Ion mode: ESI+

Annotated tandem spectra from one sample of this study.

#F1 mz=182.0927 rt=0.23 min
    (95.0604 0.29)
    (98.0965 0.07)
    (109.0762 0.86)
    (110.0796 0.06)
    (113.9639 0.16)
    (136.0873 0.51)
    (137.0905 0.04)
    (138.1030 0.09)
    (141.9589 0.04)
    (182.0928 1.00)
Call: C8H12N3O2+; most likely C8H11N3O2 as [M+H]+. No structure assigned.
Candidates for C8H11N3O2 [M+H]+, with the chance of each: 34% CC1NC(C(=O)O)Cc2[nH]cnc21; 5% CC1(C(=O)O)Cc2nc[nH]c2CN1; 61% other
Fragment ions: m/z 95.0604 C5H7N2+ (loss of C3H5NO2); m/z 98.0965 C6H12N+ (loss of C2N2O2); m/z 109.0762 C6H9N2+ (loss of C2H3NO2); m/z 136.0873 C7H10N3+ (loss of CH2O2); m/z 138.1030 C7H12N3+ (loss of CO2); m/z 182.0928 C8H12N3O2+ precursor

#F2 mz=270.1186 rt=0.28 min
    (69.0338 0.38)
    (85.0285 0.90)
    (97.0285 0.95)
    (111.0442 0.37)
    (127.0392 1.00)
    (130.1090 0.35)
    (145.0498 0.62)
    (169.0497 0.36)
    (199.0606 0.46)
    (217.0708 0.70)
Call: C9H20NO8+; most likely C9H16O8 as [M+NH4]+. No structure assigned.
Fragment ions: m/z 69.0338 C4H5O+; m/z 85.0285 C4H5O2+; m/z 97.0285 C5H5O2+; m/z 111.0442 C6H7O2+; m/z 127.0392 C6H7O3+; m/z 145.0498 C6H9O4+; m/z 169.0497 C8H9O4+; m/z 199.0606 C9H11O5+ (loss of H9NO3); m/z 217.0708 C9H13O6+ (loss of 2 H2O + NH3)

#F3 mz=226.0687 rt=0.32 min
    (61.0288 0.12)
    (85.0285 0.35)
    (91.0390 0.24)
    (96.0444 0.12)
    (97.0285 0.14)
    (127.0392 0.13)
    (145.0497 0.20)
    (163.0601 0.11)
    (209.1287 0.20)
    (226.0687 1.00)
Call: The ion is C8H13NNaO5+. This ion alone may not settle the call.
Fragment ions: m/z 61.0288 C2H5O2+; m/z 85.0285 C4H5O2+; m/z 91.0390 C3H7O3+; m/z 96.0444 C5H6NO+; m/z 97.0285 C5H5O2+; m/z 127.0392 C6H7O3+ (loss of C2H6NNaO2); m/z 145.0497 C6H9O4+ (loss of C2H4NNaO); m/z 163.0601 C6H11O5+ (loss of C2H2NNa); m/z 226.0687 C8H13NNaO5+ precursor

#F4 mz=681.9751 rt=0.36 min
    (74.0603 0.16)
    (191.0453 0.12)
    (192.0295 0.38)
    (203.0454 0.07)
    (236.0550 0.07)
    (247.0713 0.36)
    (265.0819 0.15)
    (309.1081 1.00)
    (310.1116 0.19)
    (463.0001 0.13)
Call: Unknown.

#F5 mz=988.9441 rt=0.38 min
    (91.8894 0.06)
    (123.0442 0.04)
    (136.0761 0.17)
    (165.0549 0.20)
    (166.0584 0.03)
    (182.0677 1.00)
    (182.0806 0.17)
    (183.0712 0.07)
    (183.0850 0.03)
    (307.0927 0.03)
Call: No annotation.

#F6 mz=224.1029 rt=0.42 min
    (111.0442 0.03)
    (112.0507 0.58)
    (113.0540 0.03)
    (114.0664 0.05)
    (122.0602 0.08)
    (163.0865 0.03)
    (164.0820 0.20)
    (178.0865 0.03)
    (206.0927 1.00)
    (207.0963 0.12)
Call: C10H14N3O3+; most likely C10H13N3O3 as [M+H]+. No structure assigned.
Fragment ions: m/z 112.0507 C4H6N3O+; m/z 114.0664 C4H8N3O+; m/z 122.0602 C7H8NO+; m/z 164.0820 C8H10N3O+ (loss of C2H4O2); m/z 206.0927 C10H12N3O2+ (loss of H2O)

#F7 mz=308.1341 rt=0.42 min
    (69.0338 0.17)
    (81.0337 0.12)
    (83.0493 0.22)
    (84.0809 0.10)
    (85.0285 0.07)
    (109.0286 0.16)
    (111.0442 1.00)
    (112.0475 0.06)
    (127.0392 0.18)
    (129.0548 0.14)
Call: The ion is C12H22NO8+.
Fragment ions: m/z 69.0338 C4H5O+; m/z 81.0337 C5H5O+; m/z 83.0493 C5H7O+; m/z 85.0285 C4H5O2+; m/z 109.0286 C6H5O2+; m/z 111.0442 C6H7O2+; m/z 127.0392 C6H7O3+; m/z 129.0548 C6H9O3+

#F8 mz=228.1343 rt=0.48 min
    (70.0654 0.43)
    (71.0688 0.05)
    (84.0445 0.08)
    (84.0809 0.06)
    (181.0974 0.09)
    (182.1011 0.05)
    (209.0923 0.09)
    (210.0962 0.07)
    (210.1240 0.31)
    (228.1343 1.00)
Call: Tentative composition C10H18N3O3+.
Fragment ions: m/z 70.0654 C4H8N+; m/z 84.0445 C4H6NO+; m/z 84.0809 C5H10N+; m/z 181.0974 C9H13N2O2+ (loss of CH5NO); m/z 210.1240 C10H16N3O2+ (loss of H2O); m/z 228.1343 C10H18N3O3+ precursor

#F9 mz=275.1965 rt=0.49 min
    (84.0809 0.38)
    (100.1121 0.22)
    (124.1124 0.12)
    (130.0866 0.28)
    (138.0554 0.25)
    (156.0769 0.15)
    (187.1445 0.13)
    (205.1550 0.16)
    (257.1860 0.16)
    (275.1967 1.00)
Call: C13H27N2O4+; most likely C13H26N2O4 as [M+H]+. No structure assigned. Class: Carboxylic acids and derivatives.
Candidates for C13H26N2O4 [M+H]+, with the chance of each: 22% CCCC(=O)NC(CCCCNCC(C)O)C(=O)O (in silico); 78% other
Fragment ions: m/z 84.0809 C5H10N+; m/z 100.1121 C6H14N+; m/z 124.1124 C8H14N+; m/z 130.0866 C6H12NO2+; m/z 138.0554 C7H8NO2+; m/z 187.1445 C9H19N2O2+ (loss of C4H8O2); m/z 205.1550 C9H21N2O3+ (loss of C4H6O); m/z 257.1860 C13H25N2O3+ (loss of H2O); m/z 275.1967 C13H27N2O4+ precursor

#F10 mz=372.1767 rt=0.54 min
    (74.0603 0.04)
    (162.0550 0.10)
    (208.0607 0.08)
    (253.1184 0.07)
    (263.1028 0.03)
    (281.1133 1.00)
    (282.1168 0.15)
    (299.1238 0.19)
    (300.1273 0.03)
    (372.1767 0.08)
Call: C16H26N3O7+; most likely C16H25N3O7 as [M+H]+. No structure assigned. Class: Benzene and substituted derivatives.
Fragment ions: m/z 162.0550 C9H8NO2+; m/z 208.0607 C10H10NO4+; m/z 253.1184 C12H17N2O4+; m/z 281.1133 C13H17N2O5+ (loss of C3H9NO2); m/z 299.1238 C13H19N2O6+ (loss of C3H7NO); m/z 372.1767 C16H26N3O7+ precursor

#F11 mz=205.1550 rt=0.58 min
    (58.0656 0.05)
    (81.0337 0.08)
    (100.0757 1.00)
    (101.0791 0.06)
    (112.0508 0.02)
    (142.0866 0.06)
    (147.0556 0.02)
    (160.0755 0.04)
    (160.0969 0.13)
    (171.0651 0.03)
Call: The ion is C9H21N2O3+.
Fragment ions: m/z 58.0656 C3H8N+; m/z 81.0337 C5H5O+; m/z 100.0757 C5H10NO+; m/z 142.0866 C7H12NO2+ (loss of C2H9NO); m/z 160.0969 C7H14NO3+ (loss of C2H7N)

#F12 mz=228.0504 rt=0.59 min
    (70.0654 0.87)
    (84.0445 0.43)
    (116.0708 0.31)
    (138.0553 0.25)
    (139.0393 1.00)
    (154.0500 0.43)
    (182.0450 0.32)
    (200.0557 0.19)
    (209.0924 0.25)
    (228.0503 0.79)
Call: C9H10NO6+; most likely C9H9NO6 as [M+H]+. No structure assigned.
Fragment ions: m/z 84.0445 C4H6NO+; m/z 138.0553 C7H8NO2+ (loss of C2H2O4); m/z 139.0393 C7H7O3+ (loss of C2H3NO3); m/z 154.0500 C7H8NO3+ (loss of C2H2O3); m/z 182.0450 C8H8NO4+ (loss of CH2O2); m/z 200.0557 C8H10NO5+ (loss of CO); m/z 228.0503 C9H10NO6+ precursor

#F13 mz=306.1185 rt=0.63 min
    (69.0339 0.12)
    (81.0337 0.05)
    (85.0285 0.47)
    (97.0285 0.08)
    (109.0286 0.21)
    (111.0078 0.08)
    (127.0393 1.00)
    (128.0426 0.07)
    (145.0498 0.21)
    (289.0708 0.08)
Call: The ion is C12H20NO8+.
Fragment ions: m/z 69.0339 C4H5O+; m/z 81.0337 C5H5O+; m/z 85.0285 C4H5O2+; m/z 97.0285 C5H5O2+; m/z 109.0286 C6H5O2+; m/z 111.0078 C5H3O3+; m/z 127.0393 C6H7O3+; m/z 145.0498 C6H9O4+

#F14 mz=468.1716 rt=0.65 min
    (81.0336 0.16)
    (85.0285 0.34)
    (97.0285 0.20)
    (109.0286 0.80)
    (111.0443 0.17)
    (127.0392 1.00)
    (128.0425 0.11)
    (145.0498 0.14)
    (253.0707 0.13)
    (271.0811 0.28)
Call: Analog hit: Fructofuranosyl 6-O-(4-hydroxybenzoyl)-alpha-D-glucopyranoside | O=C(OCC1OC(OC2(CO)OC(CO)C(O)C2O)C(O)C(O)C1O)c1ccc(O)cc1 | [M+NH4]+ | delta -12.0000 | -C. So [M+NH4]+ of C18H26O13. The scaffold is a hypothesis.
Fragment ions: m/z 81.0336 C5H5O+; m/z 85.0285 C4H5O2+; m/z 97.0285 C5H5O2+; m/z 109.0286 C6H5O2+; m/z 127.0392 C6H7O3+; m/z 145.0498 C6H9O4+; m/z 253.0707 C12H13O6+; m/z 271.0811 C12H15O7+

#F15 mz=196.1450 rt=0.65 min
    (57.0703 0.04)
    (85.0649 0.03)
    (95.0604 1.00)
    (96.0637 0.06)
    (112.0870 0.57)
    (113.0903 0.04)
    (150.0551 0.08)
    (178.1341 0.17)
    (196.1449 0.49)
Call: C10H18N3O+; most likely C10H17N3O as [M+H]+. No structure assigned. Class: Fatty Acyls.
Fragment ions: m/z 57.0703 C4H9+; m/z 95.0604 C5H7N2+; m/z 112.0870 C5H10N3+ (loss of C5H8O); m/z 178.1341 C10H16N3+ (loss of H2O); m/z 196.1449 C10H18N3O+ precursor

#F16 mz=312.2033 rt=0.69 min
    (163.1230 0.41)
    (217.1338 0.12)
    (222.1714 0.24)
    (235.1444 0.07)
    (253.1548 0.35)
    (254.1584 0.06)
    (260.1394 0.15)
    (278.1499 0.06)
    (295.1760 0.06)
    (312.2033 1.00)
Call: Level 4: C14H25N5O3 | [M+H]+.
Fragment ions: m/z 163.1230 C10H15N2+; m/z 217.1338 C13H17N2O+ (loss of CH9N3O2); m/z 222.1714 C11H20N5+ (loss of C3H6O3); m/z 235.1444 C13H19N2O2+ (loss of CH7N3O); m/z 253.1548 C13H21N2O3+ (loss of CH5N3); m/z 295.1760 C14H23N4O3+ (loss of NH3); m/z 312.2033 C14H26N5O3+ precursor

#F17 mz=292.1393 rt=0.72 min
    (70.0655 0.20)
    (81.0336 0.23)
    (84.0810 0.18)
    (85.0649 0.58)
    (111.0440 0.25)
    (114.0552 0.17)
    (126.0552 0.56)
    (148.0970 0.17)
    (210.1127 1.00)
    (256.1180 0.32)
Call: C12H22NO7+; most likely C12H21NO7 as [M+H]+. No structure assigned.
Fragment ions: m/z 70.0655 C4H8N+; m/z 81.0336 C5H5O+; m/z 84.0810 C5H10N+; m/z 85.0649 C5H9O+; m/z 111.0440 C6H7O2+; m/z 114.0552 C5H8NO2+; m/z 126.0552 C6H8NO2+; m/z 148.0970 C6H14NO3+; m/z 210.1127 C11H16NO3+ (loss of CH6O4); m/z 256.1180 C12H18NO5+ (loss of 2 H2O)

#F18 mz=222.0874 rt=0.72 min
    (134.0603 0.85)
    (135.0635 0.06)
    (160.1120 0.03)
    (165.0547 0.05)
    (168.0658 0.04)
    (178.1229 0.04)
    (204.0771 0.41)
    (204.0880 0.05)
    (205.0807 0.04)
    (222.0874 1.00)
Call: The ion is C10H12N3O3+.
Candidates for C10H11N3O3 [M+H]+, with the chance of each: 17% phorbatopsin B, NC1=NC(=O)C(C(O)c2ccc(O)cc2)N1; 3% CN1C(=Cc2ccc(CO)o2)C(=O)N=C1N (in silico); 80% other
Fragment ions: m/z 134.0603 C8H8NO+ (loss of C2H4N2O2); m/z 165.0547 C9H9O3+ (loss of CH3N3); m/z 168.0658 C8H10NO3+ (loss of C2H2N2); m/z 204.0771 C10H10N3O2+ (loss of H2O); m/z 222.0874 C10H12N3O3+ precursor

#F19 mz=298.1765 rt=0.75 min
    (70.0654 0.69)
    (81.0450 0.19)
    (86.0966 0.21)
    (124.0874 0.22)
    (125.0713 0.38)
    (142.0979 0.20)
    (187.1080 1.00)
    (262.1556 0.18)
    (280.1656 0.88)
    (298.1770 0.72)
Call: C14H24N3O4+; most likely C14H23N3O4 as [M+H]+. No structure assigned.
Candidates for C14H23N3O4 [M+H]+, with the chance of each: 20% O=C(O)CCCCCCC(=O)NC(CO)Cc1cnc[nH]1 (in silico); 80% other
Fragment ions: m/z 70.0654 C4H8N+; m/z 81.0450 C4H5N2+; m/z 86.0966 C5H12N+; m/z 124.0874 C6H10N3+; m/z 125.0713 C6H9N2O+; m/z 142.0979 C6H12N3O+; m/z 187.1080 C8H15N2O3+; m/z 262.1556 C14H20N3O2+ (loss of 2 H2O); m/z 280.1656 C14H22N3O3+ (loss of H2O); m/z 298.1770 C14H24N3O4+ precursor

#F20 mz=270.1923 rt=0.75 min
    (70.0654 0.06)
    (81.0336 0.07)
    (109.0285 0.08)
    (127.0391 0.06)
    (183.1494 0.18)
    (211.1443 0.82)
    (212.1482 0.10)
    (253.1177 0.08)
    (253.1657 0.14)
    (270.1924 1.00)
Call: C12H24N5O2+; most likely C12H23N5O2 as [M+H]+. No structure assigned. Class: Carboxylic acids and derivatives.
Candidates for C12H23N5O2 [M+H]+, with the chance of each: 36% cyclo(L-Leu-Arg), CC(C)CC1NC(=O)C(CCCNC(=N)N)NC1=O; 8% CCC(C)C1NC(=O)C(CCCNC(=N)N)NC1=O (in silico); 56% other
Fragment ions: m/z 70.0654 C4H8N+; m/z 81.0336 C5H5O+; m/z 109.0285 C6H5O2+; m/z 183.1494 C10H19N2O+ (loss of C2H5N3O); m/z 211.1443 C11H19N2O2+ (loss of CH5N3); m/z 253.1657 C12H21N4O2+ (loss of NH3); m/z 270.1924 C12H24N5O2+ precursor

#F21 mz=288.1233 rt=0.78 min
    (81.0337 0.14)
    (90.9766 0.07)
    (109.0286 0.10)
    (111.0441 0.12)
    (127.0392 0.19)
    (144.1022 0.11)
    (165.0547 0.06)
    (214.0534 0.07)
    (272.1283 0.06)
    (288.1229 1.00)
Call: C16H18NO4+; most likely C16H17NO4 as [M+H]+. No structure assigned.
Fragment ions: m/z 81.0337 C5H5O+; m/z 109.0286 C6H5O2+; m/z 111.0441 C6H7O2+; m/z 127.0392 C6H7O3+; m/z 165.0547 C9H9O3+; m/z 288.1229 C16H18NO4+ precursor

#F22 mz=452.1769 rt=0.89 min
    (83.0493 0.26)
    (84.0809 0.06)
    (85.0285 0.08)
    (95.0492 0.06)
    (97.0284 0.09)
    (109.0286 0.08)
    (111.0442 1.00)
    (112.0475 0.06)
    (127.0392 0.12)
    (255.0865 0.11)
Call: C18H30NO12+; most likely C18H26O12 as [M+NH4]+. No structure assigned.
Fragment ions: m/z 83.0493 C5H7O+; m/z 85.0285 C4H5O2+; m/z 95.0492 C6H7O+; m/z 97.0284 C5H5O2+; m/z 109.0286 C6H5O2+; m/z 111.0442 C6H7O2+; m/z 127.0392 C6H7O3+; m/z 255.0865 C12H15O6+

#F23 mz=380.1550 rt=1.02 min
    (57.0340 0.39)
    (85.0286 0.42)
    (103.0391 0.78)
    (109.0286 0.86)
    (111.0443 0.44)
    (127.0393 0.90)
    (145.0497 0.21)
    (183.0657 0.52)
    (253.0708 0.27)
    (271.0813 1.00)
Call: C15H26NO10+; most likely C15H22O10 as [M+NH4]+. No structure assigned.
Fragment ions: m/z 57.0340 C3H5O+; m/z 85.0286 C4H5O2+; m/z 103.0391 C4H7O3+; m/z 109.0286 C6H5O2+; m/z 111.0443 C6H7O2+; m/z 127.0393 C6H7O3+; m/z 145.0497 C6H9O4+; m/z 183.0657 C9H11O4+; m/z 253.0708 C12H13O6+; m/z 271.0813 C12H15O7+

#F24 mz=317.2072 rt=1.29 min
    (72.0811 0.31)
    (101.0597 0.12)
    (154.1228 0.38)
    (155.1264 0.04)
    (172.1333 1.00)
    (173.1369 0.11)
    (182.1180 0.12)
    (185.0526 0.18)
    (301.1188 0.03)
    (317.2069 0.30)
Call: C15H29N2O5+; most likely C15H28N2O5 as [M+H]+. No structure assigned. Class: Carboxylic acids and derivatives.
Candidates for C15H28N2O5 [M+H]+, with the chance of each: 12% CCC(O)CC(=O)NC(C(=O)NC(C(=O)O)C(C)C)C(C)C (in silico); 88% other
Fragment ions: m/z 72.0811 C4H10N+; m/z 101.0597 C5H9O2+; m/z 154.1228 C9H16NO+; m/z 172.1333 C9H18NO2+; m/z 182.1180 C10H16NO2+; m/z 317.2069 C15H29N2O5+ precursor

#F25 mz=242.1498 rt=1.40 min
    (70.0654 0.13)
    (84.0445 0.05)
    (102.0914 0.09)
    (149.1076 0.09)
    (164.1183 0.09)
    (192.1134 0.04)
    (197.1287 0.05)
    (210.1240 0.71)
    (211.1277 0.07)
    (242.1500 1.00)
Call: The ion is C11H20N3O3+.
Fragment ions: m/z 70.0654 C4H8N+; m/z 84.0445 C4H6NO+; m/z 102.0914 C5H12NO+; m/z 149.1076 C9H13N2+ (loss of C2H7NO3); m/z 164.1183 C9H14N3+ (loss of C2H6O3); m/z 192.1134 C10H14N3O+ (loss of CH6O2); m/z 197.1287 C10H17N2O2+ (loss of CH3NO); m/z 210.1240 C10H16N3O2+ (loss of CH4O); m/z 242.1500 C11H20N3O3+ precursor

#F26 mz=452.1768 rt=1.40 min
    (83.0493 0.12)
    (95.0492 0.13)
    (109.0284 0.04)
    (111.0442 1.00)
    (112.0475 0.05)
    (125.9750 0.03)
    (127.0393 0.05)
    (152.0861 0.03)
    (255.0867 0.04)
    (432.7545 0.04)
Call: C18H30NO12+; most likely C18H26O12 as [M+NH4]+. No structure assigned.
Fragment ions: m/z 83.0493 C5H7O+; m/z 95.0492 C6H7O+; m/z 109.0284 C6H5O2+; m/z 111.0442 C6H7O2+; m/z 127.0393 C6H7O3+

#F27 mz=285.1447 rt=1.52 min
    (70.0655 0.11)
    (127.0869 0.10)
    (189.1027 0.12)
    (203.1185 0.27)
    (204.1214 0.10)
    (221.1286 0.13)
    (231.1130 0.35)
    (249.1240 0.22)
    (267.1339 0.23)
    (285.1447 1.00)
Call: C13H21N2O5+; most likely C13H20N2O5 as [M+H]+. No structure assigned.
Fragment ions: m/z 70.0655 C4H8N+; m/z 127.0869 C6H11N2O+; m/z 189.1027 C11H13N2O+ (loss of C2H8O4); m/z 203.1185 C12H15N2O+ (loss of CH6O4); m/z 221.1286 C12H17N2O2+ (loss of CH2O2 + H2O); m/z 231.1130 C13H15N2O2+ (loss of 3 H2O); m/z 249.1240 C13H17N2O3+ (loss of 2 H2O); m/z 267.1339 C13H19N2O4+ (loss of H2O); m/z 285.1447 C13H21N2O5+ precursor

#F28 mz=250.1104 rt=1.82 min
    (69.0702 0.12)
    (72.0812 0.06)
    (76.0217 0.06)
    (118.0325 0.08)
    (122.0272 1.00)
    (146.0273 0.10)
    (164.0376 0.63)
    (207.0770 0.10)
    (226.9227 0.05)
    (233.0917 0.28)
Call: C10H20NO4S+; most likely C10H19NO4S as [M+H]+. No structure assigned. Class: Carboxylic acids and derivatives.
Candidates for C10H19NO4S [M+H]+, with the chance of each: 17% N-acetylfelinine*, CC(=O)NC(CSC(C)(C)CCO)C(=O)O; 4% CC(=O)NC(CSCCC(C)(C)O)C(=O)O; 79% other
Fragment ions: m/z 69.0702 C5H9+; m/z 72.0812 C4H10N+; m/z 76.0217 C2H6NS+; m/z 118.0325 C4H8NOS+; m/z 122.0272 C3H8NO2S+; m/z 146.0273 C5H8NO2S+; m/z 164.0376 C5H10NO3S+ (loss of C5H10O)

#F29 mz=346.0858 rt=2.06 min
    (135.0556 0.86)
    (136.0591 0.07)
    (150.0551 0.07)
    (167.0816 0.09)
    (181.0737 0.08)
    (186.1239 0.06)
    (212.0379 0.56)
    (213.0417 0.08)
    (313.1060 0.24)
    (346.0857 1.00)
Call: C16H16N3O4S+; most likely C16H15N3O4S as [M+H]+. No structure assigned. Class: Benzimidazoles.
Candidates for C16H15N3O4S [M+H]+, with the chance of each: 19% COc1c(C(=O)O)cnc(CSc2nc3ccc(O)cc3[nH]2)c1C (in silico); 81% other
Fragment ions: m/z 135.0556 C7H7N2O+; m/z 150.0551 C8H8NO2+; m/z 167.0816 C8H11N2O2+; m/z 212.0379 C9H10NO3S+; m/z 313.1060 C16H15N3O4+•; m/z 346.0857 C16H16N3O4S+ precursor

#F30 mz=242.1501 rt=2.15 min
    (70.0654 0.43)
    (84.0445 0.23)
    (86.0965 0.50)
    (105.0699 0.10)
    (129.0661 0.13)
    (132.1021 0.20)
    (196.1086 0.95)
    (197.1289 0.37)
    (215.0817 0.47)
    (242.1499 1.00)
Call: The ion is C11H20N3O3+.
Fragment ions: m/z 70.0654 C4H8N+; m/z 84.0445 C4H6NO+; m/z 86.0965 C5H12N+; m/z 105.0699 C8H9+; m/z 129.0661 C5H9N2O2+; m/z 132.1021 C6H14NO2+; m/z 196.1086 C9H14N3O2+ (loss of C2H6O); m/z 197.1289 C10H17N2O2+ (loss of CH3NO); m/z 242.1499 C11H20N3O3+ precursor

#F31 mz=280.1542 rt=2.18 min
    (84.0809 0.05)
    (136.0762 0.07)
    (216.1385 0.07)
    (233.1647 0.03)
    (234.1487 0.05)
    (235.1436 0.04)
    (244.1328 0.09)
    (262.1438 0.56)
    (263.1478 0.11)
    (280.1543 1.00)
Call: The ion is C15H22NO4+.
Fragment ions: m/z 84.0809 C5H10N+; m/z 136.0762 C8H10NO+; m/z 216.1385 C14H18NO+ (loss of CH2O2 + H2O); m/z 234.1487 C14H20NO2+ (loss of CH2O2); m/z 244.1328 C15H18NO2+ (loss of 2 H2O); m/z 262.1438 C15H20NO3+ (loss of H2O); m/z 280.1543 C15H22NO4+ precursor

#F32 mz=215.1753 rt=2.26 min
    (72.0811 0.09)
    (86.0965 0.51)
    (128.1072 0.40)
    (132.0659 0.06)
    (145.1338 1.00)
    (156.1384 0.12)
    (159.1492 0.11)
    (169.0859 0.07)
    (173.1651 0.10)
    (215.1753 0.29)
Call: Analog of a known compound (CCC(=O)NCCCCCNC(C)=O); mass difference +14.0157, +CH2. That gives C11H22N2O2 ([M+H]+). Most simply one more CH2 (methylated form or homolog), position undetermined. The formula is firmer than the structure.
Fragment ions: m/z 72.0811 C4H10N+; m/z 86.0965 C5H12N+; m/z 128.1072 C7H14NO+ (loss of C4H9NO); m/z 145.1338 C7H17N2O+ (loss of C4H6O); m/z 156.1384 C9H18NO+ (loss of C2H5NO); m/z 159.1492 C8H19N2O+ (loss of C3H4O); m/z 173.1651 C9H21N2O+ (loss of C2H2O); m/z 215.1753 C11H23N2O2+ precursor

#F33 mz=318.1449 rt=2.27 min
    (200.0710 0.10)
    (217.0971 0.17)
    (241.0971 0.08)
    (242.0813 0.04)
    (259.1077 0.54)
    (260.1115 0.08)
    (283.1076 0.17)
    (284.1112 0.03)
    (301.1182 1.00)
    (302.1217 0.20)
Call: C16H20N3O4+; most likely C16H16N2O4 as [M+NH4]+. No structure assigned. Class: Benzene and substituted derivatives.
Candidates for C16H16N2O4 [M+NH4]+, with the chance of each: 25% CC(=O)Nc1ccc(O)c(-c2cc(NC(C)=O)ccc2O)c1; 15% CC(=O)Nc1cc(-c2ccc(O)c(NC(C)=O)c2)ccc1O; 60% other
Fragment ions: m/z 200.0710 C12H10NO2+; m/z 217.0971 C12H13N2O2+; m/z 241.0971 C14H13N2O2+ (loss of C2H7NO2); m/z 242.0813 C14H12NO3+ (loss of C2H8N2O); m/z 259.1077 C14H15N2O3+ (loss of C2H5NO); m/z 283.1076 C16H15N2O3+ (loss of H2O + NH3); m/z 301.1182 C16H17N2O4+ (loss of NH3)

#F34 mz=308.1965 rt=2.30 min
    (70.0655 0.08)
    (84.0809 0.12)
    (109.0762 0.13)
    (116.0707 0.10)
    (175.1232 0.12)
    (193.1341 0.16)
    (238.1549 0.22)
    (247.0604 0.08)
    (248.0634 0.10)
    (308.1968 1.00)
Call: The ion is C16H26N3O3+.
Fragment ions: m/z 70.0655 C4H8N+; m/z 84.0809 C5H10N+; m/z 109.0762 C6H9N2+; m/z 116.0707 C5H10NO2+; m/z 175.1232 C11H15N2+; m/z 193.1341 C11H17N2O+; m/z 238.1549 C12H20N3O2+ (loss of C4H6O); m/z 308.1968 C16H26N3O3+ precursor

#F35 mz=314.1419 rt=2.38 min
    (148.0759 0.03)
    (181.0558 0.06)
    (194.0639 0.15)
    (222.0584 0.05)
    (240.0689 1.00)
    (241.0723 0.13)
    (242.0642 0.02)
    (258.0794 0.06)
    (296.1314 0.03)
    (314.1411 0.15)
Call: C15H24NO4S+; most likely C15H23NO4S as [M+H]+. No structure assigned.
Fragment ions: m/z 194.0639 C10H12NOS+; m/z 240.0689 C11H14NO3S+ (loss of C4H10O); m/z 258.0794 C11H16NO4S+ (loss of C4H8); m/z 314.1411 C15H24NO4S+ precursor

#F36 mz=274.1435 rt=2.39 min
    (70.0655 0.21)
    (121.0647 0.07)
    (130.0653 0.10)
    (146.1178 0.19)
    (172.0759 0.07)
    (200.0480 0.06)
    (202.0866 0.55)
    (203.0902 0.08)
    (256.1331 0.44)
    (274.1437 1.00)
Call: Tentative composition C16H20NO3+.
Fragment ions: m/z 70.0655 C4H8N+; m/z 121.0647 C8H9O+; m/z 130.0653 C9H8N+; m/z 172.0759 C11H10NO+; m/z 200.0480 C12H8O3+•; m/z 202.0866 C12H12NO2+ (loss of C4H8O); m/z 256.1331 C16H18NO2+ (loss of H2O); m/z 274.1437 C16H20NO3+ precursor

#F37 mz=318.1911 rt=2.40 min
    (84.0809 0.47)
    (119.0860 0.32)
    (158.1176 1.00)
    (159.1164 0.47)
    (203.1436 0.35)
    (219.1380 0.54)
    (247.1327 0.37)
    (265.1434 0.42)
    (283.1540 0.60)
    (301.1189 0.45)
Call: The ion is C15H28NO6+.
Fragment ions: m/z 119.0860 C9H11+; m/z 158.1176 C8H16NO2+; m/z 159.1164 C12H15+; m/z 203.1436 C14H19O+; m/z 219.1380 C14H19O2+ (loss of CH9NO4); m/z 247.1327 C15H19O3+ (loss of H9NO3); m/z 265.1434 C15H21O4+ (loss of 2 H2O + NH3); m/z 283.1540 C15H23O5+ (loss of H2O + NH3)

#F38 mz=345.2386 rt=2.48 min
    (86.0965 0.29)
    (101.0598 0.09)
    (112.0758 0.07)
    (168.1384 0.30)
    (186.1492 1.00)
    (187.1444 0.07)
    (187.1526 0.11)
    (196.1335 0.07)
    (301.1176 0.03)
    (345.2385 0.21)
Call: C17H33N2O5+; most likely C17H32N2O5 as [M+H]+. No structure assigned. Class: Carboxylic acids and derivatives.
Fragment ions: m/z 86.0965 C5H12N+; m/z 101.0598 C5H9O2+; m/z 112.0758 C6H10NO+; m/z 168.1384 C10H18NO+; m/z 186.1492 C10H20NO2+; m/z 187.1444 C9H19N2O2+; m/z 196.1335 C11H18NO2+; m/z 345.2385 C17H33N2O5+ precursor
